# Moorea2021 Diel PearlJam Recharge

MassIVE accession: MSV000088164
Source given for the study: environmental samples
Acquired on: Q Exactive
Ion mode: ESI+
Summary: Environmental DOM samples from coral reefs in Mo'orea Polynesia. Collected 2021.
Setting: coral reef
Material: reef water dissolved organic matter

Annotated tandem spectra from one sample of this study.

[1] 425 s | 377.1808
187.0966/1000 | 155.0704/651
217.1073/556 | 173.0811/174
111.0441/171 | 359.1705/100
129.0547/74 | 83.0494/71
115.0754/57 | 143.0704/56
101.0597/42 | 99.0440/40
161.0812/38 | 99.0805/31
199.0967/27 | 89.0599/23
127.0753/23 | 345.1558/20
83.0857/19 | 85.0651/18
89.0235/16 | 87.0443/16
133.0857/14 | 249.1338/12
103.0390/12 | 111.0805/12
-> Composition C17H29O9+; not identified further. Likely class: Carboxylic acids and derivatives. Confidence 0.99.
Annotated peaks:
m/z 359.1705 C17H27O8+ (loss of H2O)
m/z 217.1073 C10H17O5+
m/z 187.0966 C9H15O4+
m/z 173.0811 C8H13O4+
m/z 155.0704 C8H11O3+
m/z 143.0704 C7H11O3+
m/z 129.0547 C6H9O3+
m/z 115.0754 C6H11O2+
m/z 111.0441 C6H7O2+
m/z 101.0597 C5H9O2+
m/z 99.0440 C5H7O2+
m/z 83.0494 C5H7O+

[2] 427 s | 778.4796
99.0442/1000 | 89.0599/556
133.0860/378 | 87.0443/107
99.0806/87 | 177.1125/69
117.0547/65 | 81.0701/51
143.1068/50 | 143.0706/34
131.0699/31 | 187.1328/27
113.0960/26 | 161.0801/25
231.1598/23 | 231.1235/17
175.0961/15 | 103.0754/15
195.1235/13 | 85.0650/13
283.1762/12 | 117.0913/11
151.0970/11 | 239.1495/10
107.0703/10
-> C35H72NO17+; most likely C35H68O17 as [M+NH4]+. No structure assigned. Confidence 0.99.
Annotated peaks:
m/z 177.1125 C8H17O4+
m/z 143.1068 C8H15O2+
m/z 133.0860 C6H13O3+
m/z 117.0547 C5H9O3+
m/z 99.0806 C6H11O+
m/z 99.0442 C5H7O2+
m/z 89.0599 C4H9O2+
m/z 87.0443 C4H7O2+
m/z 81.0701 C6H9+
Chance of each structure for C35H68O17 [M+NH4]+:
C#CCOCCOCCOCCOCCOCCOCCOCCOCCOCCOCCOCCOCCOCCOCCOCCOCCO: 0.16
other: 0.84

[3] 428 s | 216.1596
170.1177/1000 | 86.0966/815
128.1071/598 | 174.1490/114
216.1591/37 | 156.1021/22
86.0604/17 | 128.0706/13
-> Ethyl 3-(N-butylacetamido)propionate, CCCCN(CCC(=O)OCC)C(C)=O; C11H21NO3, [M+H]+. No standard was run. Likely class: Carboxylic acids and derivatives. Confidence 0.96.
Annotated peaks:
m/z 216.1591 C11H22NO3+ precursor
m/z 174.1490 C9H20NO2+ (loss of C2H2O)
m/z 170.1177 C9H16NO2+ (loss of C2H6O)
m/z 128.1071 C7H14NO+ (piece *CN(CCCC)C(C)=O)
m/z 86.0966 C5H12N+
Chance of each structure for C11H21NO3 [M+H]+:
Ethyl 3-(N-butylacetamido)propionate, CCCCN(CCC(=O)OCC)C(C)=O: 0.96
other: 0.04

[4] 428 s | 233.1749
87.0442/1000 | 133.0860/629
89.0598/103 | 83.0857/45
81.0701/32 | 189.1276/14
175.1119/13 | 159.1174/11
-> C12H25O4+; most likely C12H24O4 as [M+H]+. No structure assigned. Confidence 0.74.
Annotated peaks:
m/z 133.0860 C6H13O3+
m/z 89.0598 C4H9O2+
m/z 87.0442 C4H7O2+
m/z 83.0857 C6H11+

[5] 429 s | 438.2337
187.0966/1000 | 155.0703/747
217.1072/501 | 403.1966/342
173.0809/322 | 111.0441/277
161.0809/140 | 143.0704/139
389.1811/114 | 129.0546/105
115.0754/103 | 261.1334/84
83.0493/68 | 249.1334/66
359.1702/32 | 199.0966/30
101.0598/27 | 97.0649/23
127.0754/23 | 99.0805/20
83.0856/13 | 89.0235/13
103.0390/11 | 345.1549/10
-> C19H36NO10+; most likely C19H32O10 as [M+NH4]+. No structure assigned. Likely class: Carboxylic acids and derivatives. Confidence 0.99.
Annotated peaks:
m/z 403.1966 C19H31O9+ (loss of H2O + NH3)
m/z 389.1811 C18H29O9+ (loss of CH7NO)
m/z 261.1334 C12H21O6+
m/z 249.1334 C11H21O6+
m/z 217.1072 C10H17O5+
m/z 187.0966 C9H15O4+
m/z 173.0809 C8H13O4+
m/z 161.0809 C7H13O4+
m/z 155.0703 C8H11O3+
m/z 143.0704 C7H11O3+
m/z 129.0546 C6H9O3+
m/z 115.0754 C6H11O2+
m/z 111.0441 C6H7O2+
m/z 83.0493 C5H7O+
